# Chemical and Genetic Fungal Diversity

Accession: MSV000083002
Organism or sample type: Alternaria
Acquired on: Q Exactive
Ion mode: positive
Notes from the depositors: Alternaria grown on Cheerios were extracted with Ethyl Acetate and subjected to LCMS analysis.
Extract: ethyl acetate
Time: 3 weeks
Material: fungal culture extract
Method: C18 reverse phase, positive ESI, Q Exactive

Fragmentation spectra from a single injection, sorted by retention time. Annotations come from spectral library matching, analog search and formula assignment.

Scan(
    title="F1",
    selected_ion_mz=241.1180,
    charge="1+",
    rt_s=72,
    peak_list=[(121.076, 0.09, "C7H9N2+"), (133.076, 0.06, "C8H9N2+"), (135.092, 0.13, "C8H11N2+"), (142.050, 0.06, "C6H8NO3+"), (145.076, 0.10, "C9H9N2+"), (154.095, 0.05), (163.087, 1.00, "C9H11N2O+"), (164.091, 0.04), (181.097, 0.44, "C9H13N2O2+"), (198.112, 0.16, "C10H16NO3+"), (199.117, 0.60), (200.118, 0.12), (223.108, 0.76, "C11H15N2O3+"), (241.118, 0.25, "precursor")]
)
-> Ion C11H17N2O4+, likely [M+H]+ of C11H16N2O4; structure open.

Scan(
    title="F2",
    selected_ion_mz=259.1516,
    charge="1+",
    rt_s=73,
    peak_list=[(151.073, 0.21), (165.088, 1.00, "C6H9N6+"), (166.093, 0.03), (195.099, 0.72, "C7H11N6O+"), (196.103, 0.03), (218.042, 0.03), (227.125, 0.22, "C8H15N6O2+")]
)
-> Ion C9H19N6O3+, likely [M+H]+ of C9H18N6O3; structure open. Likely class: Triazines.
Chance of each structure for C9H18N6O3 [M+H]+: COCNc1nc(NCOC)nc(NCOC)n1: 0.45 | COCNc1nc(N)nc(N(COC)COC)n1: 0.24 | not listed: 0.31

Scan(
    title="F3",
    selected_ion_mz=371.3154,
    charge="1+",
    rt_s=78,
    peak_list=[(55.055, 0.08, "C4H7+"), (57.070, 0.22, "C4H9+ from *CCCC"), (71.086, 0.27, "C5H11+"), (73.028, 0.04), (83.049, 0.05, "C5H7O+"), (101.060, 0.52, "C5H9O2+"), (111.044, 0.49, "C6H7O2+"), (129.055, 0.81, "C6H9O3+"), (130.058, 0.03), (147.065, 1.00, "C6H11O4+"), (148.068, 0.05), (226.038, 0.02), (285.085, 0.03)]
)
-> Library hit: Di(2-ethylhexyl) adipate; C22H42O4; [M+H]+; CCCCC(CC)COC(=O)CCCCC(=O)OCC(CC)CCCC. (Lipids and lipid-like molecules > Fatty Acyls)

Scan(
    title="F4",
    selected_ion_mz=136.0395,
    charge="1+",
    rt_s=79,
    peak_list=[(68.013, 0.03, "C3H2NO+"), (79.054, 0.05), (80.050, 0.03, "C5H6N+"), (81.034, 0.04, "C5H5O+"), (91.054, 0.02), (107.049, 0.04), (108.044, 0.60, "C6H6NO+"), (109.029, 0.03, "C6H5O2+"), (109.048, 0.03), (109.065, 0.01), (119.049, 0.01), (125.060, 0.02), (127.039, 0.02), (136.039, 1.00, "precursor")]
)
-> Ion formula C7H6NO2+; adduct and structure open.

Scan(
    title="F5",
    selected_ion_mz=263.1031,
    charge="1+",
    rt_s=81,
    peak_list=[(81.070, 0.21, "C6H9+"), (91.054, 0.36, "C7H7+"), (95.086, 0.23, "C7H11+"), (109.101, 0.14), (110.060, 0.59, "C6H8NO+"), (130.065, 0.15, "C9H8N+"), (149.023, 0.13, "C8H5O3+"), (175.087, 0.45, "C10H11N2O+"), (178.050, 0.29, "C9H8NO3+"), (203.082, 0.64, "C11H11N2O2+"), (221.012, 0.27), (239.023, 0.24), (245.092, 1.00, "C13H13N2O3+"), (245.226, 0.23)]
)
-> Ion C13H15N2O4+, likely [M+H]+ of C13H14N2O4; structure open. Likely class: Carboxylic acids and derivatives.
Chance of each structure for C13H14N2O4 [M+H]+: O=C(O)CC1NC(=O)C(Cc2ccccc2)NC1=O: 0.46 | not listed: 0.54

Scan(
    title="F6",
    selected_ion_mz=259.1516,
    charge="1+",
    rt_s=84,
    peak_list=[(151.073, 0.21), (165.088, 1.00, "C6H9N6+"), (166.093, 0.03), (195.099, 0.69, "C7H11N6O+"), (196.103, 0.03), (227.125, 0.22, "C8H15N6O2+")]
)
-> Ion C9H19N6O3+, likely [M+H]+ of C9H18N6O3; structure open. Likely class: Triazines.
Chance of each structure for C9H18N6O3 [M+H]+: COCNc1nc(NCOC)nc(NCOC)n1: 0.45 | COCNc1nc(N)nc(N(COC)COC)n1: 0.24 | not listed: 0.31

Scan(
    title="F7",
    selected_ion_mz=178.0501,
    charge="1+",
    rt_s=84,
    peak_list=[(58.065, 0.04), (91.054, 0.02, "C7H7+"), (105.070, 0.03), (108.044, 0.06, "C6H6NO+"), (119.049, 0.10, "C8H7O+"), (132.045, 0.08, "C8H6NO+"), (133.065, 0.06), (136.039, 0.31, "C7H6NO2+"), (149.060, 0.07), (150.091, 0.03), (160.039, 0.17, "C9H6NO2+"), (160.076, 0.03), (161.060, 0.05), (178.050, 1.00, "precursor")]
)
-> Ion formula C9H8NO3+; adduct and structure open.

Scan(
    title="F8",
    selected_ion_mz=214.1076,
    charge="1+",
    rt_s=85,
    peak_list=[(57.070, 0.09, "C4H9+"), (70.065, 0.11, "C4H8N+"), (85.065, 0.07, "C5H9O+"), (86.096, 0.10, "C5H12N+"), (125.096, 0.08, "C8H13O+"), (126.091, 0.06, "C7H12NO+"), (130.086, 0.07, "C6H12NO2+"), (151.073, 0.44), (153.091, 0.08, "C9H13O2+"), (168.102, 0.18, "C9H14NO2+"), (172.043, 0.05), (172.097, 1.00, "C8H14NO3+"), (196.097, 0.18, "C10H14NO3+"), (214.108, 0.55, "precursor")]
)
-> Ion formula C10H16NO4+; adduct and structure open.

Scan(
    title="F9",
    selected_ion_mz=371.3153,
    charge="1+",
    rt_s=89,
    peak_list=[(55.055, 0.06, "C4H7+"), (57.070, 0.17, "C4H9+ from *CCCC"), (71.086, 0.25, "C5H11+"), (73.028, 0.03), (83.049, 0.05), (101.060, 0.39, "C5H9O2+"), (111.044, 0.40, "C6H7O2+"), (129.055, 0.75, "C6H9O3+"), (130.058, 0.03), (147.065, 1.00, "C6H11O4+"), (148.069, 0.03), (221.012, 0.03), (239.023, 0.03), (286.936, 0.03)]
)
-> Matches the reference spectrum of Di(2-ethylhexyl) adipate. Formula C22H42O4, ion [M+H]+, structure CCCCC(CC)COC(=O)CCCCC(=O)OCC(CC)CCCC.

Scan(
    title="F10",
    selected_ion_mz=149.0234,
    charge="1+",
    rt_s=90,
    peak_list=[(59.049, 0.05), (65.039, 0.08, "C5H5+"), (73.065, 0.04), (83.049, 0.05), (93.034, 0.03, "C6H5O+"), (93.070, 0.02), (103.054, 0.03), (105.034, 0.10, "C7H5O+"), (107.049, 0.02), (121.029, 0.09, "C7H5O2+"), (121.065, 0.04), (122.060, 0.01), (131.049, 0.02), (149.024, 1.00, "precursor")]
)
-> Ion formula C8H5O3+; adduct and structure open.

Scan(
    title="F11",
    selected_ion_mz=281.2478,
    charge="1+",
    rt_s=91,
    peak_list=[(55.055, 0.33, "C4H7+"), (57.070, 0.35, "C4H9+"), (69.070, 0.99, "C5H9+"), (81.070, 0.57, "C6H9+"), (83.086, 0.95, "C6H11+"), (95.086, 0.64, "C7H11+"), (97.101, 1.00, "C7H13+"), (109.101, 0.46, "C8H13+"), (111.117, 0.51, "C8H15+"), (133.101, 0.39, "C10H13+"), (147.117, 0.37, "C11H15+"), (161.133, 0.29), (245.227, 0.79, "C18H29+"), (263.237, 0.63, "C18H31O+")]
)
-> Ion formula C18H33O2+; adduct and structure open. Likely class: Fatty Acyls.

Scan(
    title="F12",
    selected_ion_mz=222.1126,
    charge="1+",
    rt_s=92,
    peak_list=[(58.065, 0.18, "C3H8N+"), (97.089, 0.31), (119.049, 0.19, "C8H7O+"), (135.044, 0.17, "C8H7O2+"), (135.081, 0.23, "C9H11O+"), (149.023, 1.00, "C8H5O3+"), (149.060, 0.13, "C9H9O2+"), (162.091, 0.19, "C10H12NO+"), (163.075, 0.17, "C10H11O2+"), (178.123, 0.22, "C11H16NO+"), (180.102, 0.48, "C10H14NO2+"), (181.086, 0.12, "C10H13O3+"), (205.085, 0.16, "C12H13O3+"), (222.112, 0.94, "precursor")]
)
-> Ion formula C12H16NO3+; adduct and structure open.

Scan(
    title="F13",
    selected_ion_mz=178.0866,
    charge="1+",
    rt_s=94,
    peak_list=[(58.065, 0.06, "C3H8N+"), (105.070, 0.05, "C8H9+"), (118.065, 0.06, "C8H8N+"), (119.049, 0.15, "C8H7O+"), (132.045, 0.16, "C8H6NO+"), (132.081, 0.28, "C9H10N+"), (133.065, 0.10, "C9H9O+"), (136.039, 0.09, "C7H6NO2+"), (149.060, 0.10, "C9H9O2+"), (160.040, 0.07), (160.076, 1.00, "C10H10NO+"), (161.060, 0.09, "C10H9O2+"), (161.079, 0.07), (178.086, 0.29, "precursor")]
)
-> Ion formula C10H12NO2+; adduct and structure open.
Chance of each structure for C10H11NO2 [M+H]+: 5-Hydroxytryptophol, OCCc1c[nH]c2ccc(O)cc12: 0.11 | 2-(1H-indol-3-yl)ethane-1,1-diol, OC(O)Cc1c[nH]c2ccccc12: 0.04 | not listed: 0.85

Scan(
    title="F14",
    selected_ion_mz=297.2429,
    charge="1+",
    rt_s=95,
    peak_list=[(67.054, 0.41, "C5H7+"), (69.070, 0.29, "C5H9+"), (71.086, 0.54, "C5H11+"), (81.070, 0.62, "C6H9+"), (95.086, 0.62, "C7H11+"), (97.101, 0.35, "C7H13+"), (99.081, 0.56, "C6H11O+"), (109.101, 0.38, "C8H13+"), (121.101, 0.29, "C9H13+"), (135.117, 0.31, "C10H15+"), (235.018, 0.43), (252.069, 0.45), (256.263, 0.52), (279.232, 1.00, "C18H31O2+")]
)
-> Ion formula C18H33O3+; adduct and structure open.

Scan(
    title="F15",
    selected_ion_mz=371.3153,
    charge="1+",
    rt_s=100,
    peak_list=[(55.054, 0.06, "C4H7+"), (57.070, 0.17, "C4H9+ from *CCCC"), (71.086, 0.23, "C5H11+"), (73.029, 0.03), (83.049, 0.05), (101.060, 0.44, "C5H9O2+"), (111.044, 0.40, "C6H7O2+"), (129.055, 0.76, "C6H9O3+"), (130.058, 0.03), (147.065, 1.00, "C6H11O4+"), (148.069, 0.04), (221.012, 0.04), (239.023, 0.04), (286.935, 0.04)]
)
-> C22H42O4, seen as [M+H]+. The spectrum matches Di(2-ethylhexyl) adipate, CCCCC(CC)COC(=O)CCCCC(=O)OCC(CC)CCCC (MSI level 2). A positional isomer or stereoisomer could give the same spectrum. Belongs to Lipids and lipid-like molecules > Fatty Acyls.

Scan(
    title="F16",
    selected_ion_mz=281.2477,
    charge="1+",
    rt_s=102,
    peak_list=[(55.055, 0.31, "C4H7+"), (57.070, 0.35, "C4H9+"), (69.070, 0.89, "C5H9+"), (81.070, 0.58, "C6H9+"), (83.086, 0.86, "C6H11+"), (95.086, 0.60, "C7H11+"), (97.101, 1.00, "C7H13+"), (109.101, 0.44, "C8H13+"), (111.117, 0.50, "C8H15+"), (133.101, 0.35, "C10H13+"), (147.117, 0.33, "C11H15+"), (161.132, 0.28), (245.226, 0.72, "C18H29+"), (263.237, 0.58, "C18H31O+")]
)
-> Ion formula C18H33O2+; adduct and structure open. Likely class: Fatty Acyls.

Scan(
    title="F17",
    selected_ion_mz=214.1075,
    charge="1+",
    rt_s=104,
    peak_list=[(57.070, 0.09, "C4H9+"), (81.070, 0.04), (85.065, 0.06, "C5H9O+"), (86.096, 0.10, "C5H12N+"), (125.096, 0.07, "C8H13O+"), (126.091, 0.04), (151.073, 0.04), (153.091, 0.05, "C9H13O2+"), (154.086, 0.03), (168.102, 0.15, "C9H14NO2+"), (172.097, 1.00, "C8H14NO3+"), (173.100, 0.05), (196.097, 0.06, "C10H14NO3+"), (214.107, 0.45, "precursor")]
)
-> Ion C10H16NO4+, likely [M+H]+ of C10H15NO4; structure open.

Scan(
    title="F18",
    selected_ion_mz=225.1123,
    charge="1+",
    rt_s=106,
    peak_list=[(101.060, 0.13, "C5H9O2+"), (110.060, 0.30), (123.044, 0.16, "C7H7O2+"), (126.055, 0.28), (133.065, 0.27, "C9H9O+"), (135.044, 1.00, "C8H7O2+"), (161.096, 0.14, "C11H13O+"), (172.039, 0.21), (183.102, 0.33, "C10H15O3+"), (184.097, 0.72), (190.050, 0.25), (208.061, 0.25), (208.133, 0.19), (225.112, 0.17, "precursor")]
)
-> Ion C12H17O4+, likely [M+H]+ of C12H16O4; structure open.
Chance of each structure for C12H16O4 [M+H]+: 1-(1,3-Dihydro-4-hydroxy-1-isobenzofuran, CC(O)C(O)CC1OCc2c(O)cccc21: 0.06 | Vaccinol L, CC(O)C(O)CCc1cccc(O)c1C=O: 0.05 | not listed: 0.89

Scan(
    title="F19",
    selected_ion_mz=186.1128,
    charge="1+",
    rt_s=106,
    peak_list=[(57.070, 1.00, "C4H9+"), (81.070, 0.21, "C6H9+"), (85.028, 0.48, "C4H5O2+"), (85.065, 0.13, "C5H9O+"), (102.055, 0.90, "C4H8NO2+"), (102.091, 0.92, "C5H12NO+"), (111.999, 0.15), (120.015, 0.14), (121.005, 0.45), (121.101, 0.14), (128.012, 0.20), (142.010, 0.27), (145.065, 0.15), (151.015, 0.75)]
)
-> Ion formula C9H16NO3+; adduct and structure open.

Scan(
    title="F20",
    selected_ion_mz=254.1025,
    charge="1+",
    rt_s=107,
    peak_list=[(81.070, 0.15, "C6H9+"), (94.065, 0.18, "C6H8N+"), (120.081, 0.14, "C8H10N+"), (122.060, 0.17, "C7H8NO+"), (162.091, 0.14, "C10H12NO+"), (163.039, 0.19, "C9H7O3+"), (166.050, 0.14, "C8H8NO3+"), (180.102, 0.36, "C10H14NO2+"), (190.086, 0.32, "C11H12NO2+"), (208.097, 0.73, "C11H14NO3+"), (212.129, 0.17), (218.081, 1.00, "C12H12NO3+"), (236.092, 0.32, "C12H14NO4+"), (254.102, 0.40, "precursor")]
)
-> Ion C12H16NO5+, likely [M+H]+ of C12H15NO5; structure open.

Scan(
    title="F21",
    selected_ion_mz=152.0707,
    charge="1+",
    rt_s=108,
    peak_list=[(79.054, 0.12, "C6H7+"), (83.049, 0.04, "C5H7O+"), (93.070, 0.04, "C7H9+"), (107.049, 0.12, "C7H7O+"), (107.086, 0.05), (110.060, 1.00, "C6H8NO+"), (111.044, 0.04, "C6H7O2+"), (111.063, 0.04), (111.080, 0.04), (111.968, 0.03), (125.060, 0.03), (135.044, 0.05, "C8H7O2+"), (135.080, 0.04), (152.070, 0.14, "precursor")]
)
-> Ion formula C8H10NO2+; adduct and structure open.

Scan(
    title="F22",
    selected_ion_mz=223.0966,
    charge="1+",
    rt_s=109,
    peak_list=[(113.964, 0.09), (119.049, 0.06, "C8H7O+"), (135.044, 0.19, "C8H7O2+"), (141.959, 0.09), (147.044, 0.12, "C9H7O2+"), (149.023, 1.00, "C8H5O3+"), (149.060, 0.15, "C9H9O2+"), (150.027, 0.06), (159.969, 0.16), (176.071, 0.08), (181.086, 0.08, "C10H13O3+"), (183.102, 0.10), (205.086, 0.18, "C12H13O3+"), (223.096, 0.12, "precursor")]
)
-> Ion C12H15O4+, likely [M+H]+ of C12H14O4; structure open. Likely class: Benzene and substituted derivatives.

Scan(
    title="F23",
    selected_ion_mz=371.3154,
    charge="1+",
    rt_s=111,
    peak_list=[(55.055, 0.05, "C4H7+"), (57.070, 0.15, "C4H9+ from *CCCC"), (71.086, 0.22, "C5H11+"), (73.028, 0.04), (83.049, 0.04), (101.060, 0.40, "C5H9O2+"), (111.044, 0.38, "C6H7O2+"), (129.055, 0.74, "C6H9O3+"), (130.058, 0.03), (147.065, 1.00, "C6H11O4+"), (148.069, 0.03), (330.951, 0.02)]
)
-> Putatively Di(2-ethylhexyl) adipate (C22H42O4, [M+H]+): CCCCC(CC)COC(=O)CCCCC(=O)OCC(CC)CCCC

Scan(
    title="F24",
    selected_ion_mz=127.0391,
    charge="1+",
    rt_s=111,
    peak_list=[(53.039, 0.01, "C4H5+"), (55.055, 0.02, "C4H7+"), (71.049, 0.02, "C4H7O+"), (81.034, 0.04, "C5H5O+"), (81.070, 0.06), (82.065, 0.04), (83.049, 0.01, "C5H7O+"), (85.051, 0.02), (85.065, 0.02), (99.044, 0.01, "C5H7O2+"), (100.076, 0.01), (109.028, 0.14, "C6H5O2+"), (109.065, 0.03), (127.039, 1.00, "precursor")]
)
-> Ion formula C6H7O3+; adduct and structure open.

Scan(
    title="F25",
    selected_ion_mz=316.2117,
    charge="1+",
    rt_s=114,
    peak_list=[(62.060, 0.06, "C2H8NO+"), (81.070, 0.05, "C6H9+"), (84.081, 0.03), (102.091, 1.00, "C5H12NO+"), (103.095, 0.03), (115.039, 0.04), (123.117, 0.22, "C9H15+"), (128.107, 0.04, "C7H14NO+"), (184.170, 0.02), (216.123, 0.03), (234.969, 0.09), (275.995, 0.02), (316.212, 0.64, "precursor")]
)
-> Ion C16H30NO5+, likely [M+H]+ of C16H29NO5; structure open. Likely class: Fatty Acyls.
Chance of each structure for C16H29NO5 [M+H]+: COC(=O)CCC(=O)OCCN1C(C)(C)CC(O)CC1(C)C: 0.11 | CC1(C)CC(OC(=O)CCCC(=O)O)CC(C)(C)N1CCO (in silico): 0.03 | COC(=O)CCC(=O)OC1CC(C)(C)N(CCO)C(C)(C)C1 (in silico): 0.03 | not listed: 0.83

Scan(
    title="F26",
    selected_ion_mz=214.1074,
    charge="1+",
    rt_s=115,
    peak_list=[(57.070, 0.09, "C4H9+"), (84.081, 0.08, "C5H10N+"), (85.065, 0.07, "C5H9O+"), (86.096, 0.10, "C5H12N+"), (95.049, 0.06, "C6H7O+"), (107.049, 0.07, "C7H7O+"), (119.049, 0.03), (126.091, 0.07, "C7H12NO+"), (154.086, 0.03), (168.102, 0.10, "C9H14NO2+"), (172.097, 1.00, "C8H14NO3+"), (173.100, 0.04), (196.097, 0.06, "C10H14NO3+"), (214.107, 0.44, "precursor")]
)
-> Ion formula C10H16NO4+; adduct and structure open.

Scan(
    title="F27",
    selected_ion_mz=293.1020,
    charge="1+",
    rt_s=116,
    peak_list=[(127.073, 0.19), (201.091, 0.06), (209.019, 0.10), (213.091, 0.05, "C14H13O2+"), (229.086, 0.21, "C14H13O3+"), (231.101, 0.05, "C14H15O3+"), (239.071, 0.06, "C15H11O3+"), (252.084, 0.07), (257.081, 1.00, "C15H13O4+"), (258.085, 0.08), (270.043, 0.12), (275.092, 0.39, "C15H15O5+"), (288.053, 0.18), (293.101, 0.12, "precursor")]
)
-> C15H16O6, [M+H]+: Altenuene or an isomer (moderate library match). COc1cc(O)c2c(c1)C1=CC(O)C(O)CC1(C)OC2=O

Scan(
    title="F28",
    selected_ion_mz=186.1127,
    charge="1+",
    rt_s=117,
    peak_list=[(57.070, 1.00, "C4H9+"), (81.070, 0.16, "C6H9+"), (85.028, 0.52, "C4H5O2+"), (85.065, 0.13, "C5H9O+"), (95.086, 0.13, "C7H11+"), (102.055, 0.91, "C4H8NO2+"), (102.091, 0.93, "C5H12NO+"), (121.005, 0.13), (123.081, 0.20, "C8H11O+"), (139.075, 0.50, "C8H11O2+"), (140.079, 0.20), (145.065, 0.15), (151.015, 0.23), (167.070, 0.22)]
)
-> Ion formula C9H16NO3+; adduct and structure open.

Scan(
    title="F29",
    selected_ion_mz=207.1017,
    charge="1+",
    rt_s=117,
    peak_list=[(84.960, 0.24), (93.070, 0.06, "C7H9+"), (120.081, 0.06), (124.073, 0.10), (133.065, 0.32, "C9H9O+"), (135.044, 1.00, "C8H7O2+"), (143.997, 0.14), (145.065, 0.11, "C10H9O+"), (147.081, 0.15, "C10H11O+"), (161.096, 0.37, "C11H13O+"), (163.025, 0.06), (171.081, 0.12, "C12H11O+"), (189.091, 0.13, "C12H13O2+"), (207.102, 0.10, "precursor")]
)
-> Ion formula C12H15O3+; adduct and structure open.

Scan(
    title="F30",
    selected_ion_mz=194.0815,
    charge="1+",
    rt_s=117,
    peak_list=[(57.034, 0.14, "C3H5O+"), (81.070, 0.36, "C6H9+"), (95.049, 0.40, "C6H7O+"), (97.028, 0.55, "C5H5O2+"), (109.065, 0.39, "C7H9O+"), (123.044, 0.25, "C7H7O2+"), (133.065, 0.16, "C9H9O+"), (135.044, 0.12, "C8H7O2+"), (137.060, 1.00, "C8H9O2+"), (150.091, 0.15, "C9H12NO+"), (151.075, 0.17, "C9H11O2+"), (161.060, 0.17), (178.086, 0.55), (179.070, 0.24)]
)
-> Ion formula C10H12NO3+; adduct and structure open.

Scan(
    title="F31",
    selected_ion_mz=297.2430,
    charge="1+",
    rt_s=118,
    peak_list=[(57.070, 0.30, "C4H9+"), (67.054, 0.37, "C5H7+"), (69.070, 0.34, "C5H9+"), (71.086, 0.59, "C5H11+"), (81.070, 0.71, "C6H9+"), (83.086, 0.29, "C6H11+"), (95.086, 0.55, "C7H11+"), (97.101, 0.31, "C7H13+"), (99.081, 0.53, "C6H11O+"), (109.101, 0.36, "C8H13+"), (121.101, 0.31, "C9H13+"), (256.264, 0.66), (261.222, 0.30, "C18H29O+"), (279.232, 1.00, "C18H31O2+")]
)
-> Ion formula C18H33O3+; adduct and structure open.

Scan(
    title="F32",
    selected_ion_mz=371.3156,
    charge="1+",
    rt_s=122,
    peak_list=[(55.055, 0.05, "C4H7+"), (57.070, 0.19, "C4H9+ from *CCCC"), (71.086, 0.26, "C5H11+"), (73.029, 0.03), (83.049, 0.06), (101.060, 0.47, "C5H9O2+"), (111.044, 0.45, "C6H7O2+"), (121.028, 0.02), (129.055, 0.76, "C6H9O3+"), (130.058, 0.02), (147.065, 1.00, "C6H11O4+"), (148.068, 0.03)]
)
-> Neutral formula C22H42O4 ([M+H]+); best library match Di(2-ethylhexyl) adipate, SMILES CCCCC(CC)COC(=O)CCCCC(=O)OCC(CC)CCCC. Compound class: Lipids and lipid-like molecules > Fatty Acyls.

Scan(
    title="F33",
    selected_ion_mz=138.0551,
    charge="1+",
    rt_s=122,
    peak_list=[(56.965, 0.06), (79.054, 0.05, "C6H7+"), (81.070, 0.08), (91.054, 0.14), (93.070, 0.06), (95.049, 0.06, "C6H7O+"), (97.065, 0.04), (109.065, 0.06), (111.044, 0.04), (119.049, 0.31), (120.044, 1.00, "C7H6NO+"), (121.028, 0.22, "C7H5O2+"), (121.047, 0.06), (138.055, 0.17, "precursor")]
)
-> Ion formula C7H8NO2+; adduct and structure open.
